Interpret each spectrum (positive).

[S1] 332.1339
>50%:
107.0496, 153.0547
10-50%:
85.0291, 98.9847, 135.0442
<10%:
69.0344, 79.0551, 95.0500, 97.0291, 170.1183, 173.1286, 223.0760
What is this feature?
Ion C14H22NO8+, likely [M+NH4]+ of C14H18O8; structure open. Class: Organooxygen compounds. Estimated probability 0.94. CE 27.5.
Peaks: m/z 85.0291 C4H5O2+ | m/z 97.0291 C5H5O2+ | m/z 107.0496 C7H7O+ | m/z 135.0442 C8H7O2+ (C6H15NO6 lost) | m/z 153.0547 C8H9O3+ (C6H13NO5 lost)

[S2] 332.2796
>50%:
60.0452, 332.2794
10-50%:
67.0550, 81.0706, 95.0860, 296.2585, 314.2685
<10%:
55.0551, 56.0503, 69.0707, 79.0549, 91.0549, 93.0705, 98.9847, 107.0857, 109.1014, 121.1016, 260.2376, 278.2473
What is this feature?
Ion C18H38NO4+, likely [M+H]+ of C18H37NO4; structure open. Estimated probability 0.94. CE 27.5.
Peaks: m/z 55.0551 C4H7+ | m/z 56.0503 C3H6N+ | m/z 60.0452 C2H6NO+ | m/z 67.0550 C5H7+ | m/z 69.0707 C5H9+ | m/z 79.0549 C6H7+ | m/z 81.0706 C6H9+ | m/z 91.0549 C7H7+ | m/z 93.0705 C7H9+ | m/z 95.0860 C7H11+ | m/z 107.0857 C8H11+ | m/z 109.1014 C8H13+ | m/z 296.2585 C18H34NO2+ (2 H2O lost) | m/z 332.2794 C18H38NO4+ precursor
Possible structures for C18H37NO4 [M+H]+ (probability): OCC(O)CCCCCCCCCCC1CCC(O)C(CO)N1 14% | something else 86%

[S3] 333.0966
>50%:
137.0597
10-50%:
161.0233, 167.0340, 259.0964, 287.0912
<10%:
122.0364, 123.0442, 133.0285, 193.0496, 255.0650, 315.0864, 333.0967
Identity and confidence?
Ion C17H17O7+, likely [M+H]+ of C17H16O7; structure open. Estimated probability 1.00. CE 27.5.
Peaks: m/z 123.0442 C7H7O2+ | m/z 133.0285 C8H5O2+ | m/z 137.0597 C8H9O2+ (C9H8O5 lost) | m/z 161.0233 C9H5O3+ (C8H12O4 lost) | m/z 167.0340 C8H7O4+ (C9H10O3 lost) | m/z 255.0650 C15H11O4+ (C2H6O3 lost) | m/z 259.0964 C15H15O4+ (C2H2O3 lost) | m/z 287.0912 C16H15O5+ (CH2O2 lost) | m/z 315.0864 C17H15O6+ (H2O lost) | m/z 333.0967 C17H17O7+ precursor

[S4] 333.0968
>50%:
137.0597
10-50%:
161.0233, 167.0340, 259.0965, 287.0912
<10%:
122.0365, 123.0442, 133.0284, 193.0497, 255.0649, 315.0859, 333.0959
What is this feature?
Ion C17H17O7+, likely [M+H]+ of C17H16O7; structure open. Estimated probability 1.00. CE 27.5.
Peaks: m/z 123.0442 C7H7O2+ | m/z 133.0284 C8H5O2+ | m/z 137.0597 C8H9O2+ (C9H8O5 lost) | m/z 161.0233 C9H5O3+ (C8H12O4 lost) | m/z 167.0340 C8H7O4+ (C9H10O3 lost) | m/z 193.0497 C10H9O4+ (C7H8O3 lost) | m/z 255.0649 C15H11O4+ (C2H6O3 lost) | m/z 259.0965 C15H15O4+ (C2H2O3 lost) | m/z 287.0912 C16H15O5+ (CH2O2 lost) | m/z 333.0959 C17H17O7+ precursor

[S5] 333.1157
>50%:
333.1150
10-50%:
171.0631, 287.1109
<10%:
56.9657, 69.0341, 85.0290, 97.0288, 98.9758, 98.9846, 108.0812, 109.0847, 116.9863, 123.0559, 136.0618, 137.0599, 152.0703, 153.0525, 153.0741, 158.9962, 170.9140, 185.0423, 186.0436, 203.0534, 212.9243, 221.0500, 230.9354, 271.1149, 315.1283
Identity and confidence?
Ion C12H22NaO9+, likely [M+Na]+ of C12H22O9; structure open. Estimated probability 0.99. CE 27.5.
Peaks: m/z 69.0341 C4H5O+ | m/z 85.0290 C4H5O2+ | m/z 97.0288 C5H5O2+ | m/z 137.0599 C8H9O2+ (C4H13NaO7 lost) | m/z 153.0525 C6H10NaO3+ (C6H12O6 lost) | m/z 171.0631 C6H12NaO4+ (C6H10O5 lost) | m/z 185.0423 C6H10NaO5+ (C6H12O4 lost) | m/z 203.0534 C6H12NaO6+ (C6H10O3 lost) | m/z 271.1149 C11H20NaO6+ (CH2O3 lost) | m/z 287.1109 C11H20NaO7+ (CH2O2 lost) | m/z 333.1150 C12H22NaO9+ precursor

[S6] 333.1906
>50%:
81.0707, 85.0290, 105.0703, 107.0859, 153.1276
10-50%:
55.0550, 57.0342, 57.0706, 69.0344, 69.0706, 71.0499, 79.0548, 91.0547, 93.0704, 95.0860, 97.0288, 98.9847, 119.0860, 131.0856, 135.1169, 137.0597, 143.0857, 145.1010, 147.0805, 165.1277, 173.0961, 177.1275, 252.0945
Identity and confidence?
Ion C16H29O7+, likely [M+H]+ of C16H28O7; structure open. Estimated probability 0.97. CE 27.5.
Peaks: m/z 55.0550 C4H7+ | m/z 57.0342 C3H5O+ | m/z 57.0706 C4H9+ | m/z 69.0344 C4H5O+ | m/z 69.0706 C5H9+ | m/z 71.0499 C4H7O+ | m/z 79.0548 C6H7+ | m/z 81.0707 C6H9+ | m/z 85.0290 C4H5O2+ | m/z 91.0547 C7H7+ | m/z 93.0704 C7H9+ | m/z 95.0860 C7H11+ | m/z 97.0288 C5H5O2+ | m/z 105.0703 C8H9+ | m/z 107.0859 C8H11+ | m/z 119.0860 C9H11+ | m/z 131.0856 C10H11+ | m/z 135.1169 C10H15+ (C6H14O7 lost) | m/z 137.0597 C8H9O2+ (C8H20O5 lost) | m/z 143.0857 C11H11+ (C5H18O7 lost) | m/z 145.1010 C11H13+ (C5H16O7 lost) | m/z 147.0805 C10H11O+ (C6H18O6 lost) | m/z 153.1276 C10H17O+ (C6H12O6 lost) | m/z 165.1277 C11H17O+ (C5H12O6 lost) | m/z 173.0961 C12H13O+ (C4H16O6 lost) | m/z 177.1275 C12H17O+ (C4H12O6 lost)

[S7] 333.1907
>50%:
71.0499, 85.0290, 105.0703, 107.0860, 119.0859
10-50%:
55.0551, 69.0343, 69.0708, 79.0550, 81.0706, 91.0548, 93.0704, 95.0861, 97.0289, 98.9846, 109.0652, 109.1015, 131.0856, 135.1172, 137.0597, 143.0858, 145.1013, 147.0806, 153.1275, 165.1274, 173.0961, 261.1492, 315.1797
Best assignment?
Ion C16H29O7+, likely [M+H]+ of C16H28O7; structure open. Estimated probability 0.97. CE 27.5.
Peaks: m/z 55.0551 C4H7+ | m/z 69.0343 C4H5O+ | m/z 69.0708 C5H9+ | m/z 71.0499 C4H7O+ | m/z 79.0550 C6H7+ | m/z 81.0706 C6H9+ | m/z 85.0290 C4H5O2+ | m/z 91.0548 C7H7+ | m/z 93.0704 C7H9+ | m/z 95.0861 C7H11+ | m/z 97.0289 C5H5O2+ | m/z 105.0703 C8H9+ | m/z 107.0860 C8H11+ | m/z 109.0652 C7H9O+ | m/z 109.1015 C8H13+ | m/z 119.0859 C9H11+ | m/z 131.0856 C10H11+ | m/z 135.1172 C10H15+ (C6H14O7 lost) | m/z 137.0597 C8H9O2+ (C8H20O5 lost) | m/z 143.0858 C11H11+ (C5H18O7 lost) | m/z 145.1013 C11H13+ (C5H16O7 lost) | m/z 147.0806 C10H11O+ (C6H18O6 lost) | m/z 153.1275 C10H17O+ (C6H12O6 lost) | m/z 165.1274 C11H17O+ (C5H12O6 lost) | m/z 173.0961 C12H13O+ (C4H16O6 lost) | m/z 261.1492 C16H21O3+ (H8O4 lost)

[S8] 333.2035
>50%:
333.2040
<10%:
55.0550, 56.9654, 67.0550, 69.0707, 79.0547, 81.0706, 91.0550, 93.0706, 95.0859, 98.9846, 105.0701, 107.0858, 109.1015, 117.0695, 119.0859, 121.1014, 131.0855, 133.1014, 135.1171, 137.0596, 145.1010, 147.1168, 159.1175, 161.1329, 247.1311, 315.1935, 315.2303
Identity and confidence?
Ion C18H30NaO4+, likely [M+Na]+ of C18H30O4; structure open. Estimated probability 0.96. CE 27.5.
Peaks: m/z 55.0550 C4H7+ | m/z 67.0550 C5H7+ | m/z 69.0707 C5H9+ | m/z 79.0547 C6H7+ | m/z 81.0706 C6H9+ | m/z 91.0550 C7H7+ | m/z 93.0706 C7H9+ | m/z 95.0859 C7H11+ | m/z 105.0701 C8H9+ | m/z 107.0858 C8H11+ | m/z 109.1015 C8H13+ | m/z 117.0695 C9H9+ | m/z 119.0859 C9H11+ | m/z 121.1014 C9H13+ | m/z 131.0855 C10H11+ | m/z 133.1014 C10H13+ | m/z 135.1171 C10H15+ (C8H15NaO4 lost) | m/z 137.0596 C8H9O2+ (C10H21NaO2 lost) | m/z 145.1010 C11H13+ (C7H17NaO4 lost) | m/z 147.1168 C11H15+ (C7H15NaO4 lost) | m/z 159.1175 C12H15+ (C6H15NaO4 lost) | m/z 161.1329 C12H17+ (C6H13NaO4 lost) | m/z 247.1311 C13H20NaO3+ (C5H10O lost) | m/z 315.1935 C18H28NaO3+ (H2O lost) | m/z 333.2040 C18H30NaO4+ precursor

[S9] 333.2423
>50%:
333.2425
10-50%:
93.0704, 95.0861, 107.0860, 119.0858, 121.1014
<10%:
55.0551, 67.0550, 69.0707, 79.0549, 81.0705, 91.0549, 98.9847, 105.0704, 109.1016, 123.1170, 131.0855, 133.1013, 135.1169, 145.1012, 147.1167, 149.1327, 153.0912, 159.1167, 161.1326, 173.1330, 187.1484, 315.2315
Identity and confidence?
The ion is C21H33O3+. Estimated probability 1.00. CE 27.5.
Peaks: m/z 55.0551 C4H7+ | m/z 67.0550 C5H7+ | m/z 69.0707 C5H9+ | m/z 79.0549 C6H7+ | m/z 81.0705 C6H9+ | m/z 91.0549 C7H7+ | m/z 93.0704 C7H9+ | m/z 95.0861 C7H11+ | m/z 105.0704 C8H9+ | m/z 107.0860 C8H11+ | m/z 109.1016 C8H13+ | m/z 119.0858 C9H11+ | m/z 121.1014 C9H13+ | m/z 123.1170 C9H15+ | m/z 131.0855 C10H11+ | m/z 133.1013 C10H13+ | m/z 135.1169 C10H15+ (C11H18O3 lost) | m/z 145.1012 C11H13+ (C10H20O3 lost) | m/z 147.1167 C11H15+ (C10H18O3 lost) | m/z 149.1327 C11H17+ (C10H16O3 lost) | m/z 153.0912 C9H13O2+ (C12H20O lost) | m/z 159.1167 C12H15+ (C9H18O3 lost) | m/z 161.1326 C12H17+ (C9H16O3 lost) | m/z 173.1330 C13H17+ (C8H16O3 lost) | m/z 187.1484 C14H19+ (C7H14O3 lost) | m/z 333.2425 C21H33O3+ precursor

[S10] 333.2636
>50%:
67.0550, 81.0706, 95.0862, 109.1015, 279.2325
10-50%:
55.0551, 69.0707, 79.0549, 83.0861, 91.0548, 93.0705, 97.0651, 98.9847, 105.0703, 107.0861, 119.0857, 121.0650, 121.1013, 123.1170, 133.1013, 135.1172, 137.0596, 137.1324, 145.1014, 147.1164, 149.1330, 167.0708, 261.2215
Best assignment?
Ion C18H37O5+, likely [M+H]+ of C18H36O5; structure open. Class: Fatty Acyls. Estimated probability 0.95. CE 27.5.
Peaks: m/z 55.0551 C4H7+ | m/z 67.0550 C5H7+ | m/z 69.0707 C5H9+ | m/z 79.0549 C6H7+ | m/z 81.0706 C6H9+ | m/z 83.0861 C6H11+ | m/z 91.0548 C7H7+ | m/z 93.0705 C7H9+ | m/z 95.0862 C7H11+ | m/z 97.0651 C6H9O+ | m/z 105.0703 C8H9+ | m/z 107.0861 C8H11+ | m/z 109.1015 C8H13+ | m/z 119.0857 C9H11+ | m/z 121.0650 C8H9O+ | m/z 121.1013 C9H13+ | m/z 123.1170 C9H15+ | m/z 133.1013 C10H13+ | m/z 135.1172 C10H15+ (C8H22O5 lost) | m/z 137.0596 C8H9O2+ (C10H28O3 lost) | m/z 137.1324 C10H17+ (C8H20O5 lost) | m/z 145.1014 C11H13+ (C7H24O5 lost) | m/z 147.1164 C11H15+ (C7H22O5 lost) | m/z 149.1330 C11H17+ (C7H20O5 lost) | m/z 261.2215 C18H29O+ (H8O4 lost) | m/z 279.2325 C18H31O2+ (3 H2O lost)
Possible structures for C18H36O5 [M+H]+ (probability): CCCCCC(O)C(O)CC(O)CCCCCCCCC(=O)O (in silico) 5% | 9,10,13-trihydroxystearic acid, CCCCCC(O)CCC(O)C(O)CCCCCCCC(=O)O 4% | 9,12,13-trihydroxyoctadecanoic acid, CCCCCC(O)C(O)CCC(O)CCCCCCCC(=O)O (in silico) 3% | something else 88%

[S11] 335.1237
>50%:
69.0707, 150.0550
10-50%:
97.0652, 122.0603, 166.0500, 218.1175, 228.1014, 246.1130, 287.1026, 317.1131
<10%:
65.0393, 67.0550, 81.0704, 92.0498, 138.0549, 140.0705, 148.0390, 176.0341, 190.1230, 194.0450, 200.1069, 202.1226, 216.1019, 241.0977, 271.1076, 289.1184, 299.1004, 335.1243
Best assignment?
The ion is C16H19N2O6+. Estimated probability 0.95. CE 27.5.
Peaks: m/z 65.0393 C5H5+ | m/z 67.0550 C5H7+ | m/z 69.0707 C5H9+ | m/z 81.0704 C6H9+ | m/z 92.0498 C6H6N+ | m/z 97.0652 C6H9O+ | m/z 122.0603 C7H8NO+ | m/z 138.0549 C7H8NO2+ (C9H11NO4 lost) | m/z 140.0705 C7H10NO2+ (C9H9NO4 lost) | m/z 148.0390 C8H6NO2+ (C8H13NO4 lost) | m/z 150.0550 C8H8NO2+ (C8H11NO4 lost) | m/z 166.0500 C8H8NO3+ (C8H11NO3 lost) | m/z 176.0341 C9H6NO3+ (C7H13NO3 lost) | m/z 190.1230 C12H16NO+ (C4H3NO5 lost) | m/z 194.0450 C9H8NO4+ (C7H11NO2 lost) | m/z 200.1069 C13H14NO+ (C3H5NO5 lost) | m/z 202.1226 C13H16NO+ (C3H3NO5 lost) | m/z 216.1019 C13H14NO2+ (C3H5NO4 lost) | m/z 218.1175 C13H16NO2+ (C3H3NO4 lost) | m/z 228.1014 C14H14NO2+ (C2H5NO4 lost) | m/z 241.0977 C14H13N2O2+ (C2H6O4 lost) | m/z 246.1130 C14H16NO3+ (C2H3NO3 lost) | m/z 271.1076 C15H15N2O3+ (CH2O2 + H2O lost) | m/z 287.1026 C15H15N2O4+ (CH4O2 lost) | m/z 289.1184 C15H17N2O4+ (CH2O2 lost) | m/z 317.1131 C16H17N2O5+ (H2O lost) | m/z 335.1243 C16H19N2O6+ precursor

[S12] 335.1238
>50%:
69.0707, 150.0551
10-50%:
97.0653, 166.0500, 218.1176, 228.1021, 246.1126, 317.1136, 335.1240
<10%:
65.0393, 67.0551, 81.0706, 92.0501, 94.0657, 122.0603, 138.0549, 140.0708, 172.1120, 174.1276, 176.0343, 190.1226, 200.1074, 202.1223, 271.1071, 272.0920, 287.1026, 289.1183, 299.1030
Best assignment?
The ion is C16H19N2O6+. Estimated probability 0.95. CE 27.5.
Peaks: m/z 65.0393 C5H5+ | m/z 67.0551 C5H7+ | m/z 69.0707 C5H9+ | m/z 81.0706 C6H9+ | m/z 92.0501 C6H6N+ | m/z 94.0657 C6H8N+ | m/z 97.0653 C6H9O+ | m/z 122.0603 C7H8NO+ | m/z 138.0549 C7H8NO2+ (C9H11NO4 lost) | m/z 140.0708 C7H10NO2+ (C9H9NO4 lost) | m/z 150.0551 C8H8NO2+ (C8H11NO4 lost) | m/z 166.0500 C8H8NO3+ (C8H11NO3 lost) | m/z 172.1120 C12H14N+ (C4H5NO6 lost) | m/z 174.1276 C12H16N+ (C4H3NO6 lost) | m/z 176.0343 C9H6NO3+ (C7H13NO3 lost) | m/z 190.1226 C12H16NO+ (C4H3NO5 lost) | m/z 200.1074 C13H14NO+ (C3H5NO5 lost) | m/z 202.1223 C13H16NO+ (C3H3NO5 lost) | m/z 218.1176 C13H16NO2+ (C3H3NO4 lost) | m/z 228.1021 C14H14NO2+ (C2H5NO4 lost) | m/z 246.1126 C14H16NO3+ (C2H3NO3 lost) | m/z 272.0920 C15H14NO4+ (CH5NO2 lost) | m/z 287.1026 C15H15N2O4+ (CH4O2 lost) | m/z 289.1183 C15H17N2O4+ (CH2O2 lost) | m/z 299.1030 C16H15N2O4+ (2 H2O lost) | m/z 317.1136 C16H17N2O5+ (H2O lost) | m/z 335.1240 C16H19N2O6+ precursor

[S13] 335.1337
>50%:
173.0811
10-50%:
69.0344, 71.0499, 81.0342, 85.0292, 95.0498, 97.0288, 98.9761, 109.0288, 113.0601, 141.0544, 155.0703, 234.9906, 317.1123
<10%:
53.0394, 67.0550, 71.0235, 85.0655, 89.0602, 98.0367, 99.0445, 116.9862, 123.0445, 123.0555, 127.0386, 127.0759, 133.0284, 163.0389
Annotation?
Ion C14H23O9+, likely [M+H]+ of C14H22O9; structure open. Estimated probability 0.95. CE 27.5.
Peaks: m/z 53.0394 C4H5+ | m/z 67.0550 C5H7+ | m/z 69.0344 C4H5O+ | m/z 71.0499 C4H7O+ | m/z 81.0342 C5H5O+ | m/z 85.0292 C4H5O2+ | m/z 85.0655 C5H9O+ | m/z 89.0602 C4H9O2+ | m/z 95.0498 C6H7O+ | m/z 97.0288 C5H5O2+ | m/z 99.0445 C5H7O2+ | m/z 109.0288 C6H5O2+ | m/z 113.0601 C6H9O2+ | m/z 123.0445 C7H7O2+ | m/z 127.0386 C6H7O3+ | m/z 127.0759 C7H11O2+ | m/z 133.0284 C8H5O2+ | m/z 141.0544 C7H9O3+ (C7H14O6 lost) | m/z 155.0703 C8H11O3+ (C6H12O6 lost) | m/z 163.0389 C9H7O3+ (C5H16O6 lost) | m/z 173.0811 C8H13O4+ (C6H10O5 lost)

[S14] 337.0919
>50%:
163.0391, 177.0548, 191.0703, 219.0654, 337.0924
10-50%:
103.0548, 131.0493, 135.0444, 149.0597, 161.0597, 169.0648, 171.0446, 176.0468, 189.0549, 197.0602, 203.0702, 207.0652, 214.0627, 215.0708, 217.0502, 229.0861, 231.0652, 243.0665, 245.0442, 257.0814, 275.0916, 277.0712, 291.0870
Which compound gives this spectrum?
The ion is C16H17O8+. Estimated probability 1.00. CE 27.5.
Peaks: m/z 103.0548 C8H7+ | m/z 131.0493 C9H7O+ | m/z 135.0444 C8H7O2+ | m/z 149.0597 C9H9O2+ (C7H8O6 lost) | m/z 161.0597 C10H9O2+ (C6H8O6 lost) | m/z 163.0391 C9H7O3+ (C7H10O5 lost) | m/z 169.0648 C12H9O+ (C4H8O7 lost) | m/z 171.0446 C11H7O2+ (C5H10O6 lost) | m/z 176.0468 C10H8O3+• | m/z 177.0548 C10H9O3+ (C6H8O5 lost) | m/z 189.0549 C11H9O3+ (C5H8O5 lost) | m/z 191.0703 C11H11O3+ (C5H6O5 lost) | m/z 197.0602 C13H9O2+ (C3H8O6 lost) | m/z 203.0702 C12H11O3+ (C4H6O5 lost) | m/z 207.0652 C11H11O4+ (C5H6O4 lost) | m/z 214.0627 C13H10O3+• | m/z 215.0708 C13H11O3+ (C3H6O5 lost) | m/z 217.0502 C12H9O4+ (C4H8O4 lost) | m/z 219.0654 C12H11O4+ (C4H6O4 lost) | m/z 229.0861 C14H13O3+ (C2H4O5 lost) | m/z 231.0652 C13H11O4+ (C3H6O4 lost) | m/z 243.0665 C14H11O4+ (C2H6O4 lost) | m/z 245.0442 C13H9O5+ (C3H8O3 lost) | m/z 257.0814 C15H13O4+ (CH4O4 lost) | m/z 275.0916 C15H15O5+ (CH2O3 lost) | m/z 277.0712 C14H13O6+ (C2H4O2 lost) | m/z 291.0870 C15H15O6+ (CH2O2 lost) | m/z 337.0924 C16H17O8+ precursor

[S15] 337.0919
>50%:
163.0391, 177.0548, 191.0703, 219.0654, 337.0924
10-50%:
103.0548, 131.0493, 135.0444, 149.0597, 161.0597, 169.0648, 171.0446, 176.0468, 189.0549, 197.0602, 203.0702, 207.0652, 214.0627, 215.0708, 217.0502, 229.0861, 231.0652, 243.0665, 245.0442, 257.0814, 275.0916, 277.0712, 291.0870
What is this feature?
The ion is C16H17O8+. Estimated probability 1.00. CE 27.5.
Peaks: m/z 103.0548 C8H7+ | m/z 131.0493 C9H7O+ | m/z 135.0444 C8H7O2+ | m/z 149.0597 C9H9O2+ (C7H8O6 lost) | m/z 161.0597 C10H9O2+ (C6H8O6 lost) | m/z 163.0391 C9H7O3+ (C7H10O5 lost) | m/z 169.0648 C12H9O+ (C4H8O7 lost) | m/z 171.0446 C11H7O2+ (C5H10O6 lost) | m/z 176.0468 C10H8O3+• | m/z 177.0548 C10H9O3+ (C6H8O5 lost) | m/z 189.0549 C11H9O3+ (C5H8O5 lost) | m/z 191.0703 C11H11O3+ (C5H6O5 lost) | m/z 197.0602 C13H9O2+ (C3H8O6 lost) | m/z 203.0702 C12H11O3+ (C4H6O5 lost) | m/z 207.0652 C11H11O4+ (C5H6O4 lost) | m/z 214.0627 C13H10O3+• | m/z 215.0708 C13H11O3+ (C3H6O5 lost) | m/z 217.0502 C12H9O4+ (C4H8O4 lost) | m/z 219.0654 C12H11O4+ (C4H6O4 lost) | m/z 229.0861 C14H13O3+ (C2H4O5 lost) | m/z 231.0652 C13H11O4+ (C3H6O4 lost) | m/z 243.0665 C14H11O4+ (C2H6O4 lost) | m/z 245.0442 C13H9O5+ (C3H8O3 lost) | m/z 257.0814 C15H13O4+ (CH4O4 lost) | m/z 275.0916 C15H15O5+ (CH2O3 lost) | m/z 277.0712 C14H13O6+ (C2H4O2 lost) | m/z 291.0870 C15H15O6+ (CH2O2 lost) | m/z 337.0924 C16H17O8+ precursor

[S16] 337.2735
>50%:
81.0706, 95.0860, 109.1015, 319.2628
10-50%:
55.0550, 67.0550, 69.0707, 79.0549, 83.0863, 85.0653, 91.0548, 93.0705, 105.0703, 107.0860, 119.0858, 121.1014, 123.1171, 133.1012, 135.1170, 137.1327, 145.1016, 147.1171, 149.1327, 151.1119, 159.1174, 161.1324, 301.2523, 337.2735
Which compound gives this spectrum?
The ion is C21H37O3+. Estimated probability 0.99. CE 27.5.
Peaks: m/z 55.0550 C4H7+ | m/z 67.0550 C5H7+ | m/z 69.0707 C5H9+ | m/z 79.0549 C6H7+ | m/z 81.0706 C6H9+ | m/z 83.0863 C6H11+ | m/z 85.0653 C5H9O+ | m/z 91.0548 C7H7+ | m/z 93.0705 C7H9+ | m/z 95.0860 C7H11+ | m/z 105.0703 C8H9+ | m/z 107.0860 C8H11+ | m/z 109.1015 C8H13+ | m/z 119.0858 C9H11+ | m/z 121.1014 C9H13+ | m/z 123.1171 C9H15+ | m/z 133.1012 C10H13+ | m/z 135.1170 C10H15+ | m/z 137.1327 C10H17+ | m/z 145.1016 C11H13+ (C10H24O3 lost) | m/z 147.1171 C11H15+ (C10H22O3 lost) | m/z 149.1327 C11H17+ (C10H20O3 lost) | m/z 151.1119 C10H15O+ (C11H22O2 lost) | m/z 159.1174 C12H15+ (C9H22O3 lost) | m/z 161.1324 C12H17+ (C9H20O3 lost) | m/z 301.2523 C21H33O+ (2 H2O lost) | m/z 319.2628 C21H35O2+ (H2O lost) | m/z 337.2735 C21H37O3+ precursor

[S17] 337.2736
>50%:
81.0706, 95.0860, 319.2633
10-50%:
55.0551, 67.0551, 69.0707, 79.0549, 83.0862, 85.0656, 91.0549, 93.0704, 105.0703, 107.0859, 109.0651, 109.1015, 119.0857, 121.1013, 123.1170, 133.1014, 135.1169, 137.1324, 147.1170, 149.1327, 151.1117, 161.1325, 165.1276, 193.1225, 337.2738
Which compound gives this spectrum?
The ion is C21H37O3+. Estimated probability 0.99. CE 27.5.
Peaks: m/z 55.0551 C4H7+ | m/z 67.0551 C5H7+ | m/z 69.0707 C5H9+ | m/z 79.0549 C6H7+ | m/z 81.0706 C6H9+ | m/z 83.0862 C6H11+ | m/z 85.0656 C5H9O+ | m/z 91.0549 C7H7+ | m/z 93.0704 C7H9+ | m/z 95.0860 C7H11+ | m/z 105.0703 C8H9+ | m/z 107.0859 C8H11+ | m/z 109.0651 C7H9O+ | m/z 109.1015 C8H13+ | m/z 119.0857 C9H11+ | m/z 121.1013 C9H13+ | m/z 123.1170 C9H15+ | m/z 133.1014 C10H13+ | m/z 135.1169 C10H15+ | m/z 137.1324 C10H17+ | m/z 147.1170 C11H15+ (C10H22O3 lost) | m/z 149.1327 C11H17+ (C10H20O3 lost) | m/z 151.1117 C10H15O+ (C11H22O2 lost) | m/z 161.1325 C12H17+ (C9H20O3 lost) | m/z 165.1276 C11H17O+ (C10H20O2 lost) | m/z 193.1225 C12H17O2+ (C9H20O lost) | m/z 319.2633 C21H35O2+ (H2O lost) | m/z 337.2738 C21H37O3+ precursor

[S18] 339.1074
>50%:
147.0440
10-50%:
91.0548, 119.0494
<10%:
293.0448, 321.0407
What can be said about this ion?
The ion is C16H19O8+. Estimated probability 1.00. CE 27.5.
Peaks: m/z 91.0548 C7H7+ | m/z 119.0494 C8H7O+ | m/z 147.0440 C9H7O2+ (C7H12O6 lost)

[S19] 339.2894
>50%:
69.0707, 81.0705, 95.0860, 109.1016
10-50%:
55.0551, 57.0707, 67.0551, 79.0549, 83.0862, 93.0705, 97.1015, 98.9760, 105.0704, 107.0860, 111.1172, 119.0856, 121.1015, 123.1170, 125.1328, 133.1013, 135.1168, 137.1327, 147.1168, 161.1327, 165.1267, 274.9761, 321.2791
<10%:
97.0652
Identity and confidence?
Ion C21H39O3+, likely [M+H-H2O]+ of C21H40O4; structure open. Class: Glycerolipids. Estimated probability 0.92. CE 27.5.
Peaks: m/z 55.0551 C4H7+ | m/z 57.0707 C4H9+ | m/z 67.0551 C5H7+ | m/z 69.0707 C5H9+ | m/z 79.0549 C6H7+ | m/z 81.0705 C6H9+ | m/z 83.0862 C6H11+ | m/z 93.0705 C7H9+ | m/z 95.0860 C7H11+ | m/z 97.0652 C6H9O+ | m/z 97.1015 C7H13+ | m/z 105.0704 C8H9+ | m/z 107.0860 C8H11+ | m/z 109.1016 C8H13+ | m/z 111.1172 C8H15+ | m/z 119.0856 C9H11+ | m/z 121.1015 C9H13+ | m/z 123.1170 C9H15+ | m/z 125.1328 C9H17+ | m/z 133.1013 C10H13+ | m/z 135.1168 C10H15+ | m/z 137.1327 C10H17+ | m/z 147.1168 C11H15+ (C10H24O3 lost) | m/z 161.1327 C12H17+ (C9H22O3 lost) | m/z 321.2791 C21H37O2+ (H2O lost)

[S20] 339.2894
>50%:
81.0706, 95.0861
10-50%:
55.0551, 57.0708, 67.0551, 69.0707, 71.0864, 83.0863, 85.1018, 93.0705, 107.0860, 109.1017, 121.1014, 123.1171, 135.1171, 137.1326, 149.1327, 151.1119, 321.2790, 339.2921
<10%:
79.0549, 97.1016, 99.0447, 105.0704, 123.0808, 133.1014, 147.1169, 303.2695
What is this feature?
The ion is C21H39O3+. Class: Fatty Acyls. Estimated probability 1.00. CE 27.5.
Peaks: m/z 55.0551 C4H7+ | m/z 57.0708 C4H9+ | m/z 67.0551 C5H7+ | m/z 69.0707 C5H9+ | m/z 71.0864 C5H11+ | m/z 79.0549 C6H7+ | m/z 81.0706 C6H9+ | m/z 83.0863 C6H11+ | m/z 85.1018 C6H13+ | m/z 93.0705 C7H9+ | m/z 95.0861 C7H11+ | m/z 97.1016 C7H13+ | m/z 99.0447 C5H7O2+ | m/z 105.0704 C8H9+ | m/z 107.0860 C8H11+ | m/z 109.1017 C8H13+ | m/z 121.1014 C9H13+ | m/z 123.0808 C8H11O+ | m/z 123.1171 C9H15+ | m/z 133.1014 C10H13+ | m/z 135.1171 C10H15+ | m/z 137.1326 C10H17+ | m/z 147.1169 C11H15+ (C10H24O3 lost) | m/z 149.1327 C11H17+ (C10H22O3 lost) | m/z 151.1119 C10H15O+ (C11H24O2 lost) | m/z 303.2695 C21H35O+ (2 H2O lost) | m/z 321.2790 C21H37O2+ (H2O lost) | m/z 339.2921 C21H39O3+ precursor

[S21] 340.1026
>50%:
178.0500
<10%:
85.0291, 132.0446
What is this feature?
The ion is C15H18NO8+. Estimated probability 1.00. CE 27.5.
Peaks: m/z 85.0291 C4H5O2+ | m/z 132.0446 C8H6NO+ | m/z 178.0500 C9H8NO3+ (C6H10O5 lost)

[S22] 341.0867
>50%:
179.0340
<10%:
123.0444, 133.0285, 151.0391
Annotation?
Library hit: Esculin; C15H16O9; [M+H]+; O=c1ccc2cc(OC3OC(CO)C(O)C(O)C3O)c(O)cc2o1. Ambiguous: Cichoriin (O=c1ccc2cc(O)c(OC3OC(CO)C(O)C(O)C3O)cc2o1) fits too. CE 27.5.
Peaks: m/z 123.0444 C7H7O2+ | m/z 133.0285 C8H5O2+ | m/z 151.0391 C8H7O3+ (C7H10O6 lost) | m/z 179.0340 C9H7O4+ (C6H10O5 lost)

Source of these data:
Organism listed for the study: Ilex latifolia
MS platform: Q Exactive
Project: Reference metabolome of Ilex latifolia, several tissues, redundant spectra removed
